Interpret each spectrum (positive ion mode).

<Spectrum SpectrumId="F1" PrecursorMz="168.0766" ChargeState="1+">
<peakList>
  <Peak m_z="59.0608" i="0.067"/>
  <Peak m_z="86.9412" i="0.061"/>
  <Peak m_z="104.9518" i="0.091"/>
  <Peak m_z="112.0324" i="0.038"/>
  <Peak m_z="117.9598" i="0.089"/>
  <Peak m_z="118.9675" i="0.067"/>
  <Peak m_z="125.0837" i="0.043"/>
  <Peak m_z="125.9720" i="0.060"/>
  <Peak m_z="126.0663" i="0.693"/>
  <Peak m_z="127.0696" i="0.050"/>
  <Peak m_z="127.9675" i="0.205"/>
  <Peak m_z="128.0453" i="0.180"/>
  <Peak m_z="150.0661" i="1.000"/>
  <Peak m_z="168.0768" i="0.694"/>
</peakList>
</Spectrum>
Likely formula C7H9N3O2 ([M+H]+, ion C7H10N3O2+). RT = 5.7 min.
Assigned peaks: 59.0608 = C2H7N2+ | 126.0663 = C5H8N3O+ loss of C2H2O | 128.0453 = C4H6N3O2+ loss of C3H4 | 150.0661 = C7H8N3O+ loss of H2O | 168.0768 = precursor
Ranked candidates for C7H9N3O2 [M+H]+: N-(6-methoxypyrimidin-4-yl)acetamide, COc1cc(NC(C)=O)ncn1: 12% | other: 88%

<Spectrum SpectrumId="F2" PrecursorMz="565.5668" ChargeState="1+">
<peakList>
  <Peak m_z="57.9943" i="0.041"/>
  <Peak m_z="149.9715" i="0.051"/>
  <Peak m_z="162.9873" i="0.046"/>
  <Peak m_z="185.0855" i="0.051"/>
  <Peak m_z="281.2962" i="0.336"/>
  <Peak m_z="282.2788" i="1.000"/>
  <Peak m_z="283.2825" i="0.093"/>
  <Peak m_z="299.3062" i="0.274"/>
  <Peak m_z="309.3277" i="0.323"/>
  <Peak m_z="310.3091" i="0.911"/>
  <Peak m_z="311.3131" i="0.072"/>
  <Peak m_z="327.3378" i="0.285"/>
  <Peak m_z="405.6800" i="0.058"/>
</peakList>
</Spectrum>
Likely formula C36H72N2O2 ([M+H]+, ion C36H73N2O2+). Likely class: Fatty Acyls. RT = 3.0 min.
Assigned peaks: 281.2962 = C18H37N2+ | 282.2788 = C18H36NO+ | 299.3062 = C18H39N2O+ | 309.3277 = C20H41N2+ | 310.3091 = C20H40NO+ | 327.3378 = C20H43N2O+
Ranked candidates for C36H72N2O2 [M+H]+: N-[2-(hexadecanoylamino)ethyl]octadecanamide, CCCCCCCCCCCCCCCCCC(=O)NCCNC(=O)CCCCCCCCCCCCCCC: 57% | other: 43%

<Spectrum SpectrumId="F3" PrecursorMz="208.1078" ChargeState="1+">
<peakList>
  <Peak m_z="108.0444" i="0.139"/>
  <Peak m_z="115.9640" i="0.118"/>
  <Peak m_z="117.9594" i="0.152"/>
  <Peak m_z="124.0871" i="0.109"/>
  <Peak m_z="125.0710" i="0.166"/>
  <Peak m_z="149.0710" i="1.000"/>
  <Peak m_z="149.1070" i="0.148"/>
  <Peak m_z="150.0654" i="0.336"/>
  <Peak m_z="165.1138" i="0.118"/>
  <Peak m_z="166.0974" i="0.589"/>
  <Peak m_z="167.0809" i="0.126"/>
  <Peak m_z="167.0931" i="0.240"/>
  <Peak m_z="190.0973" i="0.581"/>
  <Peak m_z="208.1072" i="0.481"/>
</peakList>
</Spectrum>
Likely formula C10H13N3O2 ([M+H]+, ion C10H14N3O2+). RT = 5.8 min.
Assigned peaks: 108.0444 = C6H6NO+ | 124.0871 = C6H10N3+ loss of C4H4O2 | 125.0710 = C6H9N2O+ loss of C4H5NO | 149.0710 = C8H9N2O+ loss of C2H5NO | 149.1070 = C9H13N2+ loss of CHNO2 | 150.0654 = C7H8N3O+ loss of C3H6O | 166.0974 = C8H12N3O+ loss of C2H2O | 167.0809 = C8H11N2O2+ loss of C2H3N | 167.0931 = C9H13NO2+• | 190.0973 = C10H12N3O+ loss of H2O | 208.1072 = precursor

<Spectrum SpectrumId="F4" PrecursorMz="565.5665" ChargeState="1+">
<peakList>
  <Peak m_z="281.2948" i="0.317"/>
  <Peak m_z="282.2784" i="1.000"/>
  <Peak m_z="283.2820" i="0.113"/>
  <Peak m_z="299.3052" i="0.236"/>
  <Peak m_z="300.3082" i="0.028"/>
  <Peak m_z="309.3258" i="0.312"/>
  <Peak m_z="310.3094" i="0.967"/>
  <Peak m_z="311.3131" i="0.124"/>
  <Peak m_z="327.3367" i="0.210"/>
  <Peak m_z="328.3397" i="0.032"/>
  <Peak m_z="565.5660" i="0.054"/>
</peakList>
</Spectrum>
Likely formula C36H72N2O2 ([M+H]+, ion C36H73N2O2+). Likely class: Fatty Acyls. RT = 3.7 min.
Assigned peaks: 281.2948 = C18H37N2+ | 282.2784 = C18H36NO+ | 299.3052 = C18H39N2O+ | 309.3258 = C20H41N2+ | 310.3094 = C20H40NO+ | 327.3367 = C20H43N2O+ | 565.5660 = precursor
Ranked candidates for C36H72N2O2 [M+H]+: N-[2-(hexadecanoylamino)ethyl]octadecanamide, CCCCCCCCCCCCCCCCCC(=O)NCCNC(=O)CCCCCCCCCCCCCCC: 57% | other: 43%

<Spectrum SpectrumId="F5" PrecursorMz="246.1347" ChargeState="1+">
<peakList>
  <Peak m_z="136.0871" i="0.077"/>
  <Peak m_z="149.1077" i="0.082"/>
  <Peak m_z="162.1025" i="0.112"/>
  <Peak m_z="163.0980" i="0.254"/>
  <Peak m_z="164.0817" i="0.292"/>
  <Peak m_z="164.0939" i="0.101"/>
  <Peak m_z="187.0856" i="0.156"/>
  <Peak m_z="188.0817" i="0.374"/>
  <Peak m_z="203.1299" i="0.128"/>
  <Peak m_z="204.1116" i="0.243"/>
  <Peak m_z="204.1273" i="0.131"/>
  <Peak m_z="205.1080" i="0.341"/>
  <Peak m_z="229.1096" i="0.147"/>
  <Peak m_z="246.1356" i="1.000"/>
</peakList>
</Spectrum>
Ion formula probably C12H16N5O+. RT = 5.8 min.
Assigned peaks: 136.0871 = C7H10N3+ | 149.1077 = C9H13N2+ loss of C3H3N3O | 162.1025 = C9H12N3+ loss of C3H4N2O | 163.0980 = C8H11N4+ loss of C4H5NO | 164.0817 = C8H10N3O+ loss of C4H6N2 | 164.0939 = C7H10N5+ loss of C5H6O | 188.0817 = C10H10N3O+ loss of C2H6N2 | 203.1299 = C11H15N4+ loss of HNCO | 205.1080 = C10H13N4O+ loss of C2H3N | 246.1356 = precursor

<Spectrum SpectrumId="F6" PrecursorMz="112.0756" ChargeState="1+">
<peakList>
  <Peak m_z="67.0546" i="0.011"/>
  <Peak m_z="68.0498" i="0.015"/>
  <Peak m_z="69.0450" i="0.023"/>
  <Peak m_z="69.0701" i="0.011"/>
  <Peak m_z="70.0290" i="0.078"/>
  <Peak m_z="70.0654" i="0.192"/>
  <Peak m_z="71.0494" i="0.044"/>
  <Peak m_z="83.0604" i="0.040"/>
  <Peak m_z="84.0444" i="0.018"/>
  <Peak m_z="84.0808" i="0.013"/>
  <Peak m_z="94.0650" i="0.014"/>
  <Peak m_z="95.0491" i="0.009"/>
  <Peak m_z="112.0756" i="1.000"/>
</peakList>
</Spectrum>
Likely formula C6H9NO ([M+H]+, ion C6H10NO+). RT = 5.7 min.
Assigned peaks: 67.0546 = C5H7+ loss of CH3NO | 68.0498 = C4H6N+ loss of C2H4O | 69.0701 = C5H9+ loss of HNCO | 70.0290 = C3H4NO+ loss of C3H6 | 70.0654 = C4H8N+ loss of C2H2O | 71.0494 = C4H7O+ loss of C2H3N | 84.0444 = C4H6NO+ loss of C2H4 | 84.0808 = C5H10N+ loss of CO | 94.0650 = C6H8N+ loss of H2O | 95.0491 = C6H7O+ loss of NH3 | 112.0756 = precursor
Ranked candidates for C6H9NO [M+H]+: N-Vinyl-2-pyrrolidone, C=CN1CCCC1=O: 8% | 2-methyl-3,5-dihydro-2H-pyridin-4-one, CC1CC(=O)CC=N1: 5% | Cc1nc(C)c(C)o1: 4% | 4-[(E)-prop-1-enyl]azetidin-2-one, CC=CC1CC(=O)N1: 3% | other: 80%

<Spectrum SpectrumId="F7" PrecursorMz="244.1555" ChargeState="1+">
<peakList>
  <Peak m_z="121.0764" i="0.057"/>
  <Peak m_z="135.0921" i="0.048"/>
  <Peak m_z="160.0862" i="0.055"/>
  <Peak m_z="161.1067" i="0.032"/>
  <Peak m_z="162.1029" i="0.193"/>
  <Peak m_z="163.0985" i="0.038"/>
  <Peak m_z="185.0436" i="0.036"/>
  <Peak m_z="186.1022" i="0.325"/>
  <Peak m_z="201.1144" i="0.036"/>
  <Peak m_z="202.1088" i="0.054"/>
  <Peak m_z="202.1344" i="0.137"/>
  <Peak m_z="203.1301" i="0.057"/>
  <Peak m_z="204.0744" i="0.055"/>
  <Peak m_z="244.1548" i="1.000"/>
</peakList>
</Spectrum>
Likely formula C13H17N5 ([M+H]+, ion C13H18N5+). RT = 5.8 min.
Assigned peaks: 121.0764 = C7H9N2+ | 135.0921 = C8H11N2+ | 160.0862 = C9H10N3+ loss of C4H8N2 | 161.1067 = C10H13N2+ loss of C3H5N3 | 162.1029 = C9H12N3+ loss of C4H6N2 | 163.0985 = C8H11N4+ loss of C5H7N | 186.1022 = C11H12N3+ loss of C2H6N2 | 202.1088 = C10H12N5+ loss of C3H6 | 202.1344 = C12H16N3+ loss of CH2N2 | 244.1548 = precursor

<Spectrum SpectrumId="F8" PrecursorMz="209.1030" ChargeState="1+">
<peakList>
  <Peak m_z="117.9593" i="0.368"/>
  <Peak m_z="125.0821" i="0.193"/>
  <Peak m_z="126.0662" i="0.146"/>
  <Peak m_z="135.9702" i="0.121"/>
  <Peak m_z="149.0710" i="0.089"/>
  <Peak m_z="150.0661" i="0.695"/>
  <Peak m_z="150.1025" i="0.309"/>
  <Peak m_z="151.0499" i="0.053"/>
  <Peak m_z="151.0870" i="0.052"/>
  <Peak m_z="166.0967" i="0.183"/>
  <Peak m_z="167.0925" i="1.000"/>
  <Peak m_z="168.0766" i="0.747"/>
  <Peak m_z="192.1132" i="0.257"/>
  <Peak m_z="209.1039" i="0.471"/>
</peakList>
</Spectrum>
Ion formula C9H13N4O2+; adduct and structure open. RT = 5.7 min.
Assigned peaks: 125.0821 = C5H9N4+ loss of C4H4O2 | 126.0662 = C5H8N3O+ loss of C4H5NO | 149.0710 = C8H9N2O+ loss of CH4N2O | 150.0661 = C7H8N3O+ loss of C2H5NO | 150.1025 = C8H12N3+ loss of CHNO2 | 151.0499 = C7H7N2O2+ loss of C2H6N2 | 151.0870 = C8H11N2O+ loss of CH2N2O | 166.0967 = C8H12N3O+ loss of HNCO | 167.0925 = C7H11N4O+ loss of C2H2O | 168.0766 = C7H10N3O2+ loss of C2H3N | 209.1039 = precursor

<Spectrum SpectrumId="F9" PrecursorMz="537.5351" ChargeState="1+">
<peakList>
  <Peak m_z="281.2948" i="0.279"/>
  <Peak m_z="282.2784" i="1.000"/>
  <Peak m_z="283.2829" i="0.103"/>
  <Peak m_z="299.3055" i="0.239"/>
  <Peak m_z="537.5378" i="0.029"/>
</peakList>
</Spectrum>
Likely formula C34H68N2O2 ([M+H]+, ion C34H69N2O2+). Likely class: Fatty Acyls. RT = 2.8 min.
Assigned peaks: 281.2948 = C18H37N2+ | 282.2784 = C18H36NO+ | 299.3055 = C18H39N2O+ | 537.5378 = precursor
Ranked candidates for C34H68N2O2 [M+H]+: N-[2-(hexadecanoylamino)ethyl]hexadecanamide, CCCCCCCCCCCCCCCC(=O)NCCNC(=O)CCCCCCCCCCCCCCC: 58% | other: 42%

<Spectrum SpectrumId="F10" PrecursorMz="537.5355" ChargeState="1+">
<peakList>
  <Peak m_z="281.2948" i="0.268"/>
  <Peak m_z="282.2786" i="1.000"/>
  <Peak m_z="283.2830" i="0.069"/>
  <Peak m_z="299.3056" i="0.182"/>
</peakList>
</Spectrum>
Likely formula C34H68N2O2 ([M+H]+, ion C34H69N2O2+). Likely class: Fatty Acyls. RT = 3.1 min.
Assigned peaks: 281.2948 = C18H37N2+ | 282.2786 = C18H36NO+ | 299.3056 = C18H39N2O+
Ranked candidates for C34H68N2O2 [M+H]+: N-[2-(hexadecanoylamino)ethyl]hexadecanamide, CCCCCCCCCCCCCCCC(=O)NCCNC(=O)CCCCCCCCCCCCCCC: 58% | other: 42%

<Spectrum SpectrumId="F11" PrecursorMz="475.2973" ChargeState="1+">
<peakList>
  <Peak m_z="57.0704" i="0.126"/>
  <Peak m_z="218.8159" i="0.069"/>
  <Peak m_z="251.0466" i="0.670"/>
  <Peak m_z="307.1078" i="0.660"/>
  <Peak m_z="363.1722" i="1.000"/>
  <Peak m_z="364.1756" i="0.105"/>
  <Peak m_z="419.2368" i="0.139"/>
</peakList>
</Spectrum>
Likely formula C28H43O4P ([M+H]+, ion C28H44O4P+). Likely class: Organic phosphoric acids and derivatives. RT = 4.6 min.
Assigned peaks: 57.0704 = C4H9+ | 251.0466 = C12H12O4P+ | 307.1078 = C16H20O4P+ | 363.1722 = C20H28O4P+
Ranked candidates for C28H43O4P [M+H]+: bis(2,4-ditert-butylphenyl) hydrogen phosphate, CC(C)(C)c1ccc(OP(=O)(O)Oc2ccc(C(C)(C)C)cc2C(C)(C)C)c(C(C)(C)C)c1: 35% | other: 65%

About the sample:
Mass spectrometer: Q Exactive
Study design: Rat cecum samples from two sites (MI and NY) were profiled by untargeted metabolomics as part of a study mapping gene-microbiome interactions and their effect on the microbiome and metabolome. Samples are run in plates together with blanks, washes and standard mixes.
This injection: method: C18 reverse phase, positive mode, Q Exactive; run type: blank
Data set: CMI - SEED - Cecum Metabolomics
Keywords: rat, cecum, SEED, CMI
Accession: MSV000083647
